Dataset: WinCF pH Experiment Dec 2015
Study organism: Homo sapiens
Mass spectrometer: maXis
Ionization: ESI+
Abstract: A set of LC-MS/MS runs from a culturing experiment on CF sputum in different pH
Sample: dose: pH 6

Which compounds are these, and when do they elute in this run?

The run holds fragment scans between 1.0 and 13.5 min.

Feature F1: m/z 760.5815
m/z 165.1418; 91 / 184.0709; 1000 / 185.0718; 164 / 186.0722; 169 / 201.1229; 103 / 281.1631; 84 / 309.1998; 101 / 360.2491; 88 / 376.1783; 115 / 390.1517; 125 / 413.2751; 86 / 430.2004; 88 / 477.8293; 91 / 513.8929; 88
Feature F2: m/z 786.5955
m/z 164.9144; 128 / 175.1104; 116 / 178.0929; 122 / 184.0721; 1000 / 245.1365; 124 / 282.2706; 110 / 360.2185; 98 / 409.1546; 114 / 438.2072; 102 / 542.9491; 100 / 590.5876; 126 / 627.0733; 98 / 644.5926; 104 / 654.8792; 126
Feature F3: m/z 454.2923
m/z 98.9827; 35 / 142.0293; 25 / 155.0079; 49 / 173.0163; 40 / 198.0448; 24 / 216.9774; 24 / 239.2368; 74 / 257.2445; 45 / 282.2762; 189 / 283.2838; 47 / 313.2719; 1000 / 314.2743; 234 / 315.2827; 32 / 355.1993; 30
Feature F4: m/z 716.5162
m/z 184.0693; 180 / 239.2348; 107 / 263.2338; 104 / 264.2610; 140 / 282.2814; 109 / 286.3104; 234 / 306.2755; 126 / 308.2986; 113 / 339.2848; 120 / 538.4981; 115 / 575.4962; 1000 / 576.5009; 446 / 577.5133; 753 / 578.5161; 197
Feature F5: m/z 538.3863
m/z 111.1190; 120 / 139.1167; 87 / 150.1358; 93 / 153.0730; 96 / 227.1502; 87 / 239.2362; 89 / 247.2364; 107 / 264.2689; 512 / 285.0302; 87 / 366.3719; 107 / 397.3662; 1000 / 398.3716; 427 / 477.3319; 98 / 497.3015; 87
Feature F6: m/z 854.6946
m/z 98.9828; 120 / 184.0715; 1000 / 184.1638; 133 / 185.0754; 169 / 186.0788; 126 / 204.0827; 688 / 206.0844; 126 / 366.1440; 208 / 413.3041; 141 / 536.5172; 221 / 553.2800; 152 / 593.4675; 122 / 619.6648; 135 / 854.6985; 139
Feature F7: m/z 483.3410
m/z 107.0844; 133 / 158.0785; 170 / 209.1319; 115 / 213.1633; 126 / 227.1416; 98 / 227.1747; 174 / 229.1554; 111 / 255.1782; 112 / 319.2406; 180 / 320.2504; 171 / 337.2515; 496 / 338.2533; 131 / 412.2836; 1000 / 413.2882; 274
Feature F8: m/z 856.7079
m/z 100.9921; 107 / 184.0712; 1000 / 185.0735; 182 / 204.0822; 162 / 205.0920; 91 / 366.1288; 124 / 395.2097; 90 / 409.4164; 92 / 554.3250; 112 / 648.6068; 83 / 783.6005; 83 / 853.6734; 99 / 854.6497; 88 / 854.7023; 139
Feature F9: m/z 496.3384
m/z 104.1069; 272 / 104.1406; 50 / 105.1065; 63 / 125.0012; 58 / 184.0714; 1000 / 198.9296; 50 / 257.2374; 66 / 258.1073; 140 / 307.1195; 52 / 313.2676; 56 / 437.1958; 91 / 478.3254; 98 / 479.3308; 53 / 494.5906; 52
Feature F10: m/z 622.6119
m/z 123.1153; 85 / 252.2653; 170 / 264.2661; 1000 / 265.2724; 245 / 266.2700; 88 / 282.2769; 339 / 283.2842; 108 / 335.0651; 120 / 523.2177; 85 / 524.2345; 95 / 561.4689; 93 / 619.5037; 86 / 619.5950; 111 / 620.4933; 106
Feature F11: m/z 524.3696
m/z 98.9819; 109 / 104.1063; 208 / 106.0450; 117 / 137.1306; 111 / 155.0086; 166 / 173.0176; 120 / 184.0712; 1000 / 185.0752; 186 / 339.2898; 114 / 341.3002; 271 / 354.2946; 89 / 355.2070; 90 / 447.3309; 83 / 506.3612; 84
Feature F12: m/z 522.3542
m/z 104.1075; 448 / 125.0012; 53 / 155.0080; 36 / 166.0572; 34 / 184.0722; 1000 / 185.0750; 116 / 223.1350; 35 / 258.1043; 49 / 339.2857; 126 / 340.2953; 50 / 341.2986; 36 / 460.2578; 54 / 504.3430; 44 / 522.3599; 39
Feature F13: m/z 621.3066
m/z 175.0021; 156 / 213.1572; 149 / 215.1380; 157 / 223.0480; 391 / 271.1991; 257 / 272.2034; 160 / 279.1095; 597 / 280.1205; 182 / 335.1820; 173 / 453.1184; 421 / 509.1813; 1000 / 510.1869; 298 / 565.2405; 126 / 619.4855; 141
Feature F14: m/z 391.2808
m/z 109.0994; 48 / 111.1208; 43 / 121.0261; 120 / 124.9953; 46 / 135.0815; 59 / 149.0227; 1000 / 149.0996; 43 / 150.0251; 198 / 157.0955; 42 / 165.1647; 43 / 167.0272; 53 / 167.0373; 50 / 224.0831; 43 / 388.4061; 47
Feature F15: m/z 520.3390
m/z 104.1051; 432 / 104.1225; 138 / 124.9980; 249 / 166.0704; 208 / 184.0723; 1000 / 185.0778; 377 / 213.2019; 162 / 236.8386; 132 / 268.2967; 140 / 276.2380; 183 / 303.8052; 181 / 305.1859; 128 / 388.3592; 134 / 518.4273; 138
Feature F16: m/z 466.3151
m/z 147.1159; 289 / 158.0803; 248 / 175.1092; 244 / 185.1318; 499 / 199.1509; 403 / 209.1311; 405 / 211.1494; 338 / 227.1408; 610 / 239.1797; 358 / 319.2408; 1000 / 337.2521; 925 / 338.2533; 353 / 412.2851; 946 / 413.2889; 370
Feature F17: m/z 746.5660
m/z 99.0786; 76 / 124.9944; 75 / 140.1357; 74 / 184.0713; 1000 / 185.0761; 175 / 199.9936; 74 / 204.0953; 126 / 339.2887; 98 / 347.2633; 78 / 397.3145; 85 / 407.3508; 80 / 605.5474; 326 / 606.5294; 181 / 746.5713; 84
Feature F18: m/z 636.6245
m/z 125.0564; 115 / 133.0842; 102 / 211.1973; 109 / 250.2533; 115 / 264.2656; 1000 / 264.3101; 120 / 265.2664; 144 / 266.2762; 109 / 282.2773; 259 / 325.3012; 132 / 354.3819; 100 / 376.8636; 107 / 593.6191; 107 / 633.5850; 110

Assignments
F1 (760.5815): phosphatidylcholine; PC 34:1; C42H82NO8P; [M+H]+. Sum composition; the individual chains are not resolved. tR 4.8 min.
F2 (786.5955): phosphatidylcholine; PC 36:2; C44H84NO8P; [M+H]+. Sum composition; the individual chains are not resolved. tR 5.3 min.
Fragment ions: 175.1104 = C12H15O+ | 184.0721 = C5H15NO4P+ | 245.1365 = C12H21O5+ | 590.5876 = C39H76NO2+
F3 (454.2923): Fragments are those of a lysophosphatidylethanolamine. Mass fits LPE 16:0, C21H44NO7P, as [M+H]+. The spectrum gives chain length, not branching or attachment site. tR 6.6 min.
Fragment ions: 239.2368 = C16H31O+ | 282.2762 = C18H36NO+ | 313.2719 = C19H37O3+
F4 (716.5162): Composition C39H75NO8P+; not identified further. Class: Glycerophospholipids. tR 10.3 min.
Fragment ions: 239.2348 = C16H31O+ | 286.3104 = C18H40NO+ | 538.4981 = C37H64NO+ | 577.5133 = C37H69O4+
F5 (538.3863): Lipid: LPE 22:0 (C27H56NO7P, [M+H]+). tR 8.6 min.
Fragment ions: 239.2362 = C16H31O+ | 264.2689 = C18H34N+ | 366.3719 = C24H48NO+ | 397.3662 = C25H49O3+ | 477.3319 = C25H50O6P+
F6 (854.6946): [M+H]+ of PC O-42:3, C50H96NO7P (rule-based lipid annotation). tR 7.8 min.
Fragment ions: 98.9828 = H4O4P+ | 184.0715 = C5H15NO4P+ | 413.3041 = C27H41O3+ | 593.4675 = C36H66O4P+ | 854.6985 = C50H97NO7P+ (precursor)
F7 (483.3410): glycocholic acid, CC(CCC(=O)NCC(=O)O)C1CCC2C3C(O)CC4CC(O)CCC4(C)C3CC(O)C12C or a close isomer (C26H43NO6, [M+NH4]+). Class: Steroids and steroid derivatives. tR 5.2 min.
Chance of each structure for C26H43NO6 [M+NH4]+: glycocholic acid, CC(CCC(=O)NCC(=O)O)C1CCC2C3C(O)CC4CC(O)CCC4(C)C3CC(O)C12C: 0.44 | CC(CCC(=O)NCC(=O)O)C1CCC2C3(O)CCC4CC(O)CCC4(C)C3CC(O)C12C: 0.14 | CC(CCC(=O)NCC(=O)O)C1CCC2C3CC(O)C4CC(O)CCC4(C)C3CC(O)C12C: 0.07 | glycohyocholic acid, CC(CCC(=O)NCC(=O)O)C1CCC2C3C(O)C(O)C4CC(O)CCC4(C)C3CCC12C: 0.04 | other: 0.31
Fragment ions: 107.0844 = C8H11+ | 209.1319 = C16H17+ | 213.1633 = C16H21+ | 227.1416 = C16H19O+ | 227.1747 = C12H23N2O2+ | 229.1554 = C11H21N2O3+ | 319.2406 = C24H31+ | 320.2504 = C24H32+• | 337.2515 = C24H33O+ | 412.2836 = C26H38NO3+
F8 (856.7079): Level 3: PC O-42:2 | C50H98NO7P | [M+H]+. Only the total of carbons and double bonds is known. tR 7.8 min.
Fragment ions: 184.0712 = C9H12O4+• | 648.6068 = C38H83NO4P+
F9 (496.3384): Fragments are those of a lysophosphatidylcholine. Mass fits LPC 16:0, C24H50NO7P, as [M+H]+. The spectrum gives chain length, not branching or attachment site. tR 6.3 min.
Fragment ions: 104.1069 = C5H14NO+ | 184.0714 = C5H15NO4P+ | 258.1073 = C8H21NO6P+ | 478.3254 = C24H49NO6P+
F10 (622.6119): Lipid: Cer 18:1;O2/22:0 (C40H79NO3, [M+H]+). Double-bond positions are not determined. tR 10.8 min.
Fragment ions: 123.1153 = C9H15+ | 264.2661 = C18H34N+ | 282.2769 = C18H36NO+
F11 (524.3696): lysophosphatidylcholine; LPC 18:0; C26H54NO7P; [M+H]+. tR 7.0 min.
Fragment ions: 104.1063 = C5H14NO+ | 184.0712 = C9H12O4+• | 339.2898 = C21H39O3+ | 506.3612 = C26H53NO6P+
F12 (522.3542): [M+H]+ of LPC 18:1, C26H52NO7P (rule-based lipid annotation). tR 6.6 min.
Fragment ions: 104.1075 = C5H14NO+ | 184.0722 = C5H15NO4P+ | 339.2857 = C21H39O3+ | 504.3430 = C26H51NO6P+
F13 (621.3066): C33H51O7P2+; most likely C33H50O7P2 as [M+H]+. No structure assigned. tR 9.1 min.
Chance of each structure for C33H50O7P2 [M+H]+: CC(C)(C)c1ccc(OP2OCC3(CO2)COP(=O)(Oc2ccc(C(C)(C)C)cc2C(C)(C)C)OC3)c(C(C)(C)C)c1: 0.45 | other: 0.55
Fragment ions: 223.0480 = C4H17O6P2+ | 279.1095 = C8H25O6P2+ | 280.1205 = C15H21O3P+• | 453.1184 = C21H27O7P2+ | 509.1813 = C25H35O7P2+
F14 (391.2808): C24H39O4+; most likely C24H38O4 as [M+H]+. No structure assigned. Class: Benzene and substituted derivatives. tR 9.2 min.
Chance of each structure for C24H38O4 [M+H]+: Dioctyl Phthalate, CCCCCCCCOC(=O)c1ccccc1C(=O)OCCCCCCCC: 0.04 | 2-hexadecoxycarbonylbenzoic acid, CCCCCCCCCCCCCCCCOC(=O)c1ccccc1C(=O)O: 0.04 | 2-O-octan-3-yl 1-O-octyl benzene-1,2-dicarboxylate, CCCCCCCCOC(=O)c1ccccc1C(=O)OC(CC)CCCCC: 0.04 | other: 0.88
Fragment ions: 149.0227 = C8H5O3+
F15 (520.3390): Lipid: LPC 18:2 (C26H50NO7P, [M+H]+). The chain is known only by its carbons and double bonds. tR 6.1 min.
Fragment ions: 184.0723 = C5H15NO4P+ | 305.1859 = C15H30O4P+
F16 (466.3151): glycocholic acid, CC(CCC(=O)NCC(=O)O)C1CCC2C3C(O)CC4CC(O)CCC4(C)C3CC(O)C12C or a close isomer (C26H43NO6, [M+H]+). Class: Steroids and steroid derivatives. tR 5.1 min.
Chance of each structure for C26H43NO6 [M+H]+: glycocholic acid, CC(CCC(=O)NCC(=O)O)C1CCC2C3C(O)CC4CC(O)CCC4(C)C3CC(O)C12C: 0.44 | CC(CCC(=O)NCC(=O)O)C1CCC2C3(O)CCC4CC(O)CCC4(C)C3CC(O)C12C: 0.10 | glycohyocholic acid, CC(CCC(=O)NCC(=O)O)C1CCC2C3C(O)C(O)C4CC(O)CCC4(C)C3CCC12C: 0.03 | other: 0.43
Fragment ions: 147.1159 = C11H15+ | 158.0803 = C7H12NO3+ | 185.1318 = C14H17+ | 209.1311 = C16H17+ | 227.1408 = C16H19O+ | 239.1797 = C18H23+ | 319.2408 = C24H31+ | 337.2521 = C24H33O+ | 412.2851 = C26H38NO3+
F17 (746.5660): Composition C41H81NO8P+; not identified further. Class: Glycerophospholipids. tR 7.4 min.
Fragment ions: 184.0713 = C5H15NO4P+ | 199.9936 = C3H7NO7P+ | 339.2887 = C21H39O3+ | 407.3508 = C26H47O3+ | 605.5474 = C39H73O4+ | 746.5713 = C41H81NO8P+ (precursor)
F18 (636.6245): Level 3: Cer 18:1;O2/23:0 | C41H81NO3 | [M+H]+. Double-bond positions are not determined. tR 12.8 min.
Fragment ions: 250.2533 = C17H32N+ | 282.2773 = C18H36NO+ | 593.6191 = C40H81O2+
